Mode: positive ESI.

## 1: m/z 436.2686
{"peaks": [[67.055,57,"C5H7+"],[79.054,60,"C6H7+"],[81.070,36,"C6H9+"],[91.054,100,"C7H7+"],[93.070,71,"C7H9+"],[95.086,30,"C7H11+"],[105.070,64,"C8H9+"],[107.086,31,"C8H11+"],[117.070,72,"C9H9+"],[119.086,49,"C9H11+"],[129.070,36,"C10H9+"],[131.086,49],[135.081,62,"C9H11O+"],[143.086,27,"C11H11+"],[145.101,30],[147.117,37,"C11H15+"],[169.101,25,"C13H13+"],[342.243,86,"C22H32NO2+ loss of C2H6O4"]]}
C24H38NO6+; most likely C24H37NO6 as [M+H]+. No structure assigned. Confidence 0.72. Observed at 3.1 min.

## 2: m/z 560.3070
{"peaks": [[57.034,35,"C3H5O+"],[67.055,38,"C5H7+"],[70.065,37],[79.054,41,"C6H7+"],[81.070,35,"C6H9+"],[83.049,58,"C5H7O+"],[86.097,46],[89.060,37,"C4H9O2+"],[91.054,49,"C7H7+"],[93.070,43,"C7H9+"],[105.070,53,"C8H9+"],[111.044,40,"C6H7O2+"],[119.086,37,"C9H11+"],[147.117,49,"C11H15+"],[169.101,36,"C13H13+"],[185.081,100,"C9H13O4+"],[345.206,39],[363.217,38,"C21H31O5+ loss of C6H15NO6"]]}
Composition C27H46NO11+; not identified further. Confidence 0.97. Observed at 3.1 min.

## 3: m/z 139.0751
{"peaks": [[55.018,10,"C3H3O+ loss of C5H8O"],[55.055,26,"C4H7+ loss of C4H4O2"],[56.965,34],[57.034,19,"C3H5O+ loss of C5H6O"],[67.055,30,"C5H7+ loss of C3H4O2"],[69.070,6,"C5H9+ loss of C3H2O2"],[71.013,8,"C3H3O2+ loss of C5H8"],[79.054,43,"C6H7+ loss of C2H4O2"],[83.049,12,"C5H7O+ loss of C3H4O"],[83.086,23,"C6H11+ loss of C2O2"],[91.054,23,"C7H7+ loss of CH4O2"],[93.070,90,"C7H9+ loss of CH2O2"],[95.049,100,"C6H7O+ loss of C2H4O"],[97.065,46,"C6H9O+ loss of C2H2O"],[103.054,18,"C8H7+ loss of 2 H2O"],[111.081,48,"C7H11O+ loss of CO"],[121.065,35,"C8H9O+ loss of H2O"],[139.076,88,"C8H11O2+ (precursor)"]]}
Composition C8H11O2+; not identified further. Confidence 1.00. Observed at 3.2 min.

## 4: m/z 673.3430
{"peaks": [[61.029,21,"C2H5O2+"],[85.029,36,"C4H5O2+"],[91.039,29,"C3H7O3+"],[117.070,25,"C9H9+"],[119.086,23,"C9H11+"],[131.086,37],[133.101,22],[145.101,45],[147.117,21,"C11H15+"],[157.101,29,"C12H13+"],[159.117,74,"C12H15+"],[171.117,24,"C13H15+"],[173.133,59,"C13H17+"],[183.117,25,"C14H15+"],[239.179,56,"C18H23+"],[257.190,79,"C18H25O+"],[331.227,24,"C21H31O3+"],[349.238,100,"C21H33O4+"]]}
Composition C33H53O14+; not identified further. Confidence 0.99. Observed at 3.2 min.

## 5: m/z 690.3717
{"peaks": [[85.029,39,"C4H5O2+"],[86.097,37],[91.039,39,"C3H7O3+"],[104.107,36],[105.070,34,"C8H9+"],[119.086,32,"C9H11+"],[131.086,50],[133.101,40],[145.102,47],[157.101,37,"C12H13+"],[159.117,97,"C12H15+"],[171.117,43,"C13H15+"],[173.133,72,"C13H17+"],[183.117,32,"C14H15+"],[239.180,85,"C18H23+"],[257.190,88,"C18H25O+"],[331.227,48,"C21H31O3+"],[349.238,100,"C21H33O4+"]]}
Composition C33H56NO14+; not identified further. Class: Glycerolipids. Confidence 0.99. Observed at 3.2 min.

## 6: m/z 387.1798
{"peaks": [[79.054,77,"C6H7+"],[81.070,76,"C6H9+"],[91.054,81,"C7H7+"],[93.070,90,"C7H9+"],[95.086,77,"C7H11+"],[105.070,94,"C8H9+"],[107.086,70,"C8H11+"],[109.065,100,"C7H9O+"],[119.086,70,"C9H11+"],[131.086,63],[135.044,64,"C8H7O2+"],[137.096,75,"C9H13O+"],[145.101,69],[147.044,65,"C9H7O2+"],[149.096,64,"C10H13O+"],[201.091,63,"C13H13O2+ loss of C9H14O4"],[225.092,75,"C15H13O2+ loss of C7H14O4"],[267.102,79,"C17H15O3+ loss of C5H12O3"]]}
C22H27O6+; most likely C22H26O6 as [M+H]+. No structure assigned. Confidence 0.73. Observed at 3.3 min.

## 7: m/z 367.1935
{"peaks": [[67.055,39,"C5H7+"],[79.054,22,"C6H7+"],[81.070,26,"C6H9+"],[91.054,19,"C7H7+"],[93.070,26,"C7H9+"],[95.049,10,"C6H7O+"],[95.086,18,"C7H11+"],[97.011,22,"C5H5S+"],[105.070,17,"C8H9+"],[109.065,12,"C7H9O+"],[109.101,12,"C8H13+"],[117.070,18,"C9H9+"],[119.086,15,"C9H11+"],[131.086,20],[159.081,9,"C11H11O+"],[349.184,100,"C20H29O3S+ loss of H2O"],[350.187,10],[367.195,14,"C20H31O4S+ (precursor)"]]}
Composition C20H31O4S+; not identified further. Confidence 0.94. Observed at 3.4 min.

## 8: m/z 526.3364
{"peaks": [[67.055,7,"C5H7+"],[79.054,7,"C6H7+"],[81.070,9,"C6H9+"],[86.097,12,"C5H12N+"],[91.054,9,"C7H7+"],[93.070,10,"C7H9+"],[95.086,6,"C7H11+"],[104.107,100,"C5H14NO+"],[105.070,11,"C8H9+"],[109.065,6,"C7H9O+"],[119.086,11,"C9H11+"],[131.086,6],[132.102,20,"C6H14NO2+"],[133.102,6],[159.117,6,"C12H15+"],[347.223,12,"C21H31O4+ loss of C7H17NO4"],[508.327,16,"C28H46NO7+ loss of H2O"],[526.339,24,"C28H48NO8+ (precursor)"]]}
Tentative composition C28H48NO8+. Confidence 0.80. Observed at 3.4 min.

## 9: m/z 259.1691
{"peaks": [[79.055,24,"C6H7+ loss of C11H16O2"],[81.070,16,"C6H9+ loss of C11H14O2"],[91.054,21,"C7H7+ loss of C10H16O2"],[93.070,13,"C7H9+ loss of C10H14O2"],[105.070,11,"C8H9+ loss of C9H14O2"],[117.070,38,"C9H9+ loss of C8H14O2"],[129.070,12,"C10H9+ loss of C7H14O2"],[131.086,37],[143.086,12,"C11H11+ loss of C6H12O2"],[145.101,18],[157.102,16,"C12H13+ loss of C5H10O2"],[159.117,13],[171.117,14,"C13H15+ loss of C4H8O2"],[181.101,15,"C14H13+ loss of C3H10O2"],[199.148,19,"C15H19+ loss of C2H4O2"],[223.149,26,"C17H19+ loss of 2 H2O"],[241.159,26,"C17H21O+ loss of H2O"],[259.169,100,"C17H23O2+ (precursor)"]]}
Level 3: related to the [M+H-2H2O]+ ion of Carboprostacyclin, CCCCCC(O)C=CC1C(O)CC2CC(=CCCCC(=O)O)CC21, with -C4H8 (-56.0626 Da). That gives C17H23O2+. The formula is firmer than the structure. Observed at 3.4 min.

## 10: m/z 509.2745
{"peaks": [[61.029,34,"C2H5O2+"],[85.029,37,"C4H5O2+"],[91.039,30,"C3H7O3+"],[117.070,31,"C9H9+"],[129.070,33,"C10H9+"],[131.086,39],[143.086,39,"C11H11+"],[145.101,44],[157.101,41,"C12H13+"],[159.117,48,"C12H15+"],[171.117,50,"C13H15+"],[185.133,31,"C14H17+"],[211.148,35,"C16H19+"],[213.164,100,"C16H21+"],[227.180,58,"C17H23+"],[237.164,73,"C18H21+"],[255.174,98,"C18H23O+"],[347.222,96,"C21H31O4+ loss of C6H10O5"]]}
Composition C27H41O9+; not identified further. Confidence 0.97. Observed at 3.4 min.

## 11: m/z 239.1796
{"peaks": [[67.055,12,"C5H7+ loss of C13H16"],[81.070,14,"C6H9+ loss of C12H14"],[91.054,6,"C7H7+ loss of C11H16"],[95.086,6,"C7H11+ loss of C11H12"],[117.070,6,"C9H9+ loss of C9H14"],[119.086,7,"C9H11+ loss of C9H12"],[129.070,13,"C10H9+ loss of C8H14"],[141.070,9,"C11H9+ loss of C7H14"],[143.086,9,"C11H11+ loss of C7H12"],[155.086,8,"C12H11+ loss of C6H12"],[157.102,10,"C12H13+ loss of C6H10"],[159.117,10,"C12H15+ loss of C6H8"],[169.101,13,"C13H13+ loss of C5H10"],[171.117,16,"C13H15+ loss of C5H8"],[183.117,28,"C14H15+ loss of C4H8"],[197.133,24,"C15H17+ loss of C3H6"],[211.149,7,"C16H19+ loss of C2H4"],[239.180,100,"C18H23+ (precursor)"]]}
Composition C18H23+; not identified further. Confidence 0.96. Observed at 3.4 min.

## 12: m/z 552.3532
{"peaks": [[59.073,3],[60.081,5,"C3H10N+"],[73.029,4],[86.097,6,"C5H12N+"],[104.107,100,"C5H14NO+"],[105.110,2],[132.102,22,"C6H14NO2+"],[534.343,17,"C30H48NO7+ loss of H2O"],[535.348,3],[552.355,23,"C30H50NO8+ (precursor)"]]}
Level 4: C30H50NO8+. Observed at 3.6 min.

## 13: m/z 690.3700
{"peaks": [[81.070,34,"C6H9+"],[85.029,40,"C4H5O2+"],[91.039,41,"C3H7O3+"],[91.054,32,"C7H7+"],[93.070,36,"C7H9+"],[95.086,32,"C7H11+"],[104.107,35],[105.070,41,"C8H9+"],[119.086,42,"C9H11+"],[131.086,44],[133.101,46],[145.101,45],[159.117,43,"C12H15+"],[173.133,46,"C13H17+"],[215.180,100,"C16H23+"],[229.195,37,"C17H25+"],[239.180,47,"C18H23+"],[257.190,52,"C18H25O+"]]}
Composition C33H56NO14+; not identified further. Confidence 0.99. Observed at 3.6 min.

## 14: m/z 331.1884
{"peaks": [[67.055,18,"C5H7+"],[79.054,18,"C6H7+"],[81.070,37,"C6H9+"],[91.054,23,"C7H7+"],[93.070,21,"C7H9+"],[95.086,16,"C7H11+"],[105.070,32,"C8H9+"],[109.065,19,"C7H9O+"],[117.070,17,"C9H9+"],[119.086,21,"C9H11+"],[129.070,16,"C10H9+"],[131.086,22],[133.101,18],[145.101,17],[147.081,14,"C10H11O+ loss of C8H17NaO3"],[147.117,29,"C11H15+ loss of C7H13NaO4"],[189.128,30,"C13H17O+ loss of C5H11NaO3"],[331.189,100,"C18H28NaO4+ (precursor)"]]}
Composition C18H28NaO4+; not identified further. This ion alone may not settle the call. Confidence 0.97. Observed at 3.6 min.

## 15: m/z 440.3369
{"peaks": [[55.055,6,"C4H7+"],[60.081,21,"C3H10N+"],[67.055,18,"C5H7+"],[69.070,11,"C5H9+"],[79.055,11,"C6H7+"],[81.070,25,"C6H9+"],[85.029,100,"C4H5O2+"],[91.054,10,"C7H7+"],[93.070,14,"C7H9+"],[95.086,23,"C7H11+"],[105.070,13,"C8H9+"],[107.086,8,"C8H11+"],[109.101,9,"C8H13+"],[117.070,7,"C9H9+"],[119.086,9,"C9H11+"],[121.101,8],[131.086,7],[440.338,86,"C25H46NO5+ (precursor)"]]}
Level 3: CAR 18:2;O | C25H45NO5 | [M+H]+. Only the carbons, unsaturation and extra oxygens of the chain are known. Observed at 3.7 min.

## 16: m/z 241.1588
{"peaks": [[93.070,28,"C7H9+ loss of C10H12O"],[105.070,30,"C8H9+ loss of C9H12O"],[119.086,47,"C9H11+ loss of C8H10O"],[121.101,22],[131.086,27],[133.101,26],[143.086,36,"C11H11+ loss of C6H10O"],[145.101,32],[157.101,51,"C12H13+ loss of C5H8O"],[159.117,32,"C12H15+ loss of C5H6O"],[171.117,75,"C13H15+ loss of C4H6O"],[173.133,22,"C13H17+ loss of C4H4O"],[185.133,29,"C14H17+ loss of C3H4O"],[197.133,24,"C15H17+ loss of C2H4O"],[199.148,41,"C15H19+ loss of C2H2O"],[213.164,30,"C16H21+ loss of CO"],[223.149,22,"C17H19+ loss of H2O"],[241.160,100,"C17H21O+ (precursor)"]]}
Composition C17H21O+; not identified further. Confidence 1.00. Observed at 3.7 min.

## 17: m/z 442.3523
{"peaks": [[55.055,4,"C4H7+"],[60.081,16,"C3H10N+"],[67.055,4],[69.070,11,"C5H9+"],[81.070,8,"C6H9+"],[83.086,8,"C6H11+"],[85.029,100,"C4H5O2+"],[91.054,3],[93.070,4],[95.086,7,"C7H11+"],[97.101,5,"C7H13+"],[105.070,7,"C8H9+"],[109.101,5,"C8H13+"],[119.086,3],[123.117,4,"C9H15+"],[144.102,4,"C7H14NO2+"],[315.232,10],[442.354,65,"C25H48NO5+ (precursor)"]]}
[M+H]+ of CAR 18:1;O, C25H47NO5 (rule-based lipid annotation). Observed at 3.7 min.

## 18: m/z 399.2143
{"peaks": [[55.055,5,"C4H7+"],[67.055,9,"C5H7+"],[69.070,6,"C5H9+"],[79.055,11,"C6H7+"],[81.070,15,"C6H9+"],[91.054,11,"C7H7+"],[93.070,11,"C7H9+"],[95.086,8,"C7H11+"],[105.070,10,"C8H9+"],[107.086,7,"C8H11+"],[117.070,8,"C9H9+"],[119.086,9,"C9H11+"],[129.070,6,"C10H9+"],[131.086,9],[133.101,7],[145.101,5],[221.079,7,"C10H14NaO4+ loss of C12H18O"],[399.215,100,"C22H32NaO5+ (precursor)"]]}
C22H32NaO5+; most likely C22H32O5 as [M+Na]+. No structure assigned. Confidence 0.92. Observed at 3.7 min.

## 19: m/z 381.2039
{"peaks": [[67.055,4,"C5H7+"],[69.070,4,"C5H9+"],[79.055,5,"C6H7+"],[81.070,7,"C6H9+"],[91.054,5,"C7H7+"],[93.070,6,"C7H9+"],[95.086,5,"C7H11+"],[105.070,6,"C8H9+"],[109.065,4,"C7H9O+"],[117.070,4,"C9H9+"],[119.086,5,"C9H11+"],[129.070,4,"C10H9+"],[131.086,5],[133.101,4],[227.105,5,"C13H16NaO2+ loss of C9H14O2"],[363.194,27,"C22H28NaO3+ loss of H2O"],[364.198,4],[381.204,100,"C22H30NaO4+ (precursor)"]]}
C22H30NaO4+; most likely C22H30O4 as [M+Na]+. No structure assigned. Confidence 0.96. Observed at 3.8 min.

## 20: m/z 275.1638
{"peaks": [[57.034,39,"C3H5O+"],[91.054,24,"C7H7+ loss of C10H16O3"],[93.070,30,"C7H9+ loss of C10H14O3"],[105.070,24,"C8H9+ loss of C9H14O3"],[109.065,78,"C7H9O+ loss of C10H14O2"],[111.081,47,"C7H11O+ loss of C10H12O2"],[117.070,23,"C9H9+ loss of C8H14O3"],[131.086,30],[135.081,25,"C9H11O+ loss of C8H12O2"],[143.086,29,"C11H11+ loss of C6H12O3"],[147.081,22,"C10H11O+ loss of C7H12O2"],[159.117,25,"C12H15+ loss of C5H8O3"],[161.096,23,"C11H13O+ loss of C6H10O2"],[183.117,22,"C14H15+ loss of C3H8O3"],[185.096,34,"C13H13O+ loss of C4H10O2"],[201.128,29,"C14H17O+ loss of C3H6O2"],[221.117,27,"C13H17O3+ loss of C4H6"],[275.164,100,"C17H23O3+ (precursor)"]]}
Composition C17H23O3+; not identified further. Confidence 0.99. Observed at 3.8 min.

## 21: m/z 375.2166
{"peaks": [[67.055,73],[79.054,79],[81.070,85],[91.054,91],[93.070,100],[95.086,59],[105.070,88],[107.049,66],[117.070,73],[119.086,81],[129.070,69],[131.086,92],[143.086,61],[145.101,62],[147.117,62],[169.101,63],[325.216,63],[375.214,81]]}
No confident match or formula. Observed at 3.8 min.

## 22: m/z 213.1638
{"peaks": [[57.070,6,"C4H9+ loss of C12H12"],[69.070,8,"C5H9+ loss of C11H12"],[91.054,5,"C7H7+ loss of C9H14"],[93.070,7,"C7H9+ loss of C9H12"],[95.086,4,"C7H11+ loss of C9H10"],[105.070,100,"C8H9+ loss of C8H12"],[107.086,6,"C8H11+ loss of C8H10"],[119.086,88,"C9H11+ loss of C7H10"],[121.101,16],[129.070,6,"C10H9+ loss of C6H12"],[133.101,18],[142.078,4],[143.086,23,"C11H11+ loss of C5H10"],[157.102,70,"C12H13+ loss of C4H8"],[158.105,4],[171.117,46,"C13H15+ loss of C3H6"],[185.133,9,"C14H17+ loss of C2H4"],[213.164,50,"C16H21+ (precursor)"]]}
Composition C16H21+; not identified further. Confidence 1.00. Observed at 3.8 min.

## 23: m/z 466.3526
{"peaks": [[60.081,27,"C3H10N+"],[67.055,14,"C5H7+"],[69.070,8,"C5H9+"],[79.055,10,"C6H7+"],[81.070,20,"C6H9+"],[85.029,100,"C4H5O2+"],[93.070,15,"C7H9+"],[95.086,19,"C7H11+"],[105.070,10,"C8H9+"],[107.086,10,"C8H11+"],[109.101,8,"C8H13+"],[119.086,7,"C9H11+"],[121.101,12],[133.101,6],[144.081,20,"C10H10N+"],[144.102,7,"C7H14NO2+"],[157.050,6,"C7H9O4+"],[466.353,94,"C27H48NO5+ (precursor)"]]}
Fragments are those of a acylcarnitine. Mass fits CAR 20:3;O, C27H47NO5, as [M+H]+. Observed at 3.8 min.

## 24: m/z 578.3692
{"peaks": [[60.081,5,"C3H10N+"],[73.029,4],[86.097,5,"C5H12N+"],[104.107,100,"C5H14NO+"],[105.110,2],[132.102,20,"C6H14NO2+"],[560.360,7,"C32H50NO7+ loss of H2O"],[578.370,25,"C32H52NO8+ (precursor)"]]}
Tentative composition C32H52NO8+. Confidence 0.52. Observed at 3.9 min.

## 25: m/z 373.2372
{"peaks": [[67.055,70,"C5H7+"],[79.055,79,"C6H7+"],[81.070,99,"C6H9+"],[91.054,79,"C7H7+"],[93.070,76,"C7H9+"],[95.086,61,"C7H11+"],[105.070,100,"C8H9+"],[107.049,50,"C7H7O+"],[107.086,61,"C8H11+"],[109.065,45,"C7H9O+"],[117.070,64,"C9H9+"],[119.086,68,"C9H11+"],[129.070,53,"C10H9+"],[131.086,77],[133.101,58],[145.102,45],[157.102,48,"C12H13+"],[213.044,45]]}
C23H33O4+; most likely C23H32O4 as [M+H]+. No structure assigned. Confidence 0.79. Observed at 3.9 min.
Structure candidates for C23H32O4 [M+H]+, most likely first: Prorenoate, CC12CCC(=O)C=C1C1CC1C1C2CCC2(C)C1CCC2(O)CCC(=O)O: 0.16; CCC=CCC(O)C=CC=CCC=CC=CC(C=O)CC=CCCOC=O: 0.06; not listed: 0.78

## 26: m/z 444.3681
{"peaks": [[60.081,13,"C3H10N+"],[69.070,2],[71.086,2],[81.070,3],[83.086,2],[85.029,100,"C4H5O2+"],[93.070,2],[95.086,3],[105.070,2],[121.101,2],[144.102,3],[367.285,5,"C22H39O4+ loss of C3H11NO"],[444.369,51,"C25H50NO5+ (precursor)"]]}
Lipid: CAR 18:0;O (C25H49NO5, [M+H]+). The places of the oxygens and of any double bond are not determined. Observed at 3.9 min.

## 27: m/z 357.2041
{"peaks": [[67.055,4,"C5H7+"],[79.055,5,"C6H7+"],[81.070,5,"C6H9+"],[91.054,6,"C7H7+"],[93.070,5,"C7H9+"],[95.086,5,"C7H11+"],[105.070,5,"C8H9+"],[117.070,4,"C9H9+"],[119.086,5,"C9H11+"],[129.070,4,"C10H9+"],[131.086,4],[133.101,4],[137.060,12,"C8H9O2+"],[147.117,4,"C11H15+"],[179.068,5,"C8H12NaO3+ loss of C12H18O"],[193.084,6,"C9H14NaO3+ loss of C11H16O"],[305.211,19],[357.204,100,"C20H30NaO4+ (precursor)"]]}
C20H30NaO4+; most likely C20H30O4 as [M+Na]+. No structure assigned. Confidence 0.93. Observed at 3.9 min.

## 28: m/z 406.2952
{"peaks": [[67.055,67,"C5H7+"],[79.055,72,"C6H7+"],[81.070,74,"C6H9+"],[91.054,83,"C7H7+"],[93.070,95,"C7H9+"],[95.086,57,"C7H11+"],[105.070,100,"C8H9+"],[107.086,48,"C8H11+"],[109.065,51,"C7H9O+"],[117.070,62,"C9H9+"],[119.086,84,"C9H11+"],[129.070,54,"C10H9+"],[131.086,71],[133.101,47],[135.081,45,"C9H11O+"],[145.101,42],[147.080,45,"C10H11O+"],[209.116,44]]}
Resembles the [M+NH4]+ spectrum of 7-hydroxy-1,4a-dimethyl-9-oxo-7-propan-2-yl-2,3,4,4b,5,6,10,10a-octahydrophenanthrene-1-carboxylic acid (CC(C)C1(O)C=C2C(=O)CC3C(C)(C(=O)O)CCCC3(C)C2CC1, m/z 352.2482); the precursor differs by +C4H6. Formula C24H36O4, [M+NH4]+. The formula is firmer than the structure. Observed at 4.0 min.

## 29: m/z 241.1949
{"peaks": [[81.070,6,"C6H9+ loss of C12H16"],[95.086,6,"C7H11+ loss of C11H14"],[107.086,5,"C8H11+ loss of C10H14"],[117.070,10,"C9H9+ loss of C9H16"],[121.101,7],[129.070,8,"C10H9+ loss of C8H16"],[131.086,13],[133.101,6],[143.086,8,"C11H11+ loss of C7H14"],[145.101,10],[157.102,12,"C12H13+ loss of C6H12"],[159.117,17,"C12H15+ loss of C6H10"],[171.117,33,"C13H15+ loss of C5H10"],[173.133,11,"C13H17+ loss of C5H8"],[185.133,15,"C14H17+ loss of C4H8"],[199.148,12,"C15H19+ loss of C3H6"],[213.164,7,"C16H21+ loss of C2H4"],[241.195,100,"C18H25+ (precursor)"]]}
Composition C18H25+; not identified further. Confidence 0.99. Observed at 4.0 min.

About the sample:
Source given for the study: environmental samples
Acquired on: Q Exactive
Preparation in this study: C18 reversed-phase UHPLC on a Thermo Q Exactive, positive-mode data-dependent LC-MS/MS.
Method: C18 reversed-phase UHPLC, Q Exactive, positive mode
Dataset: EMP 500 Metabolomics
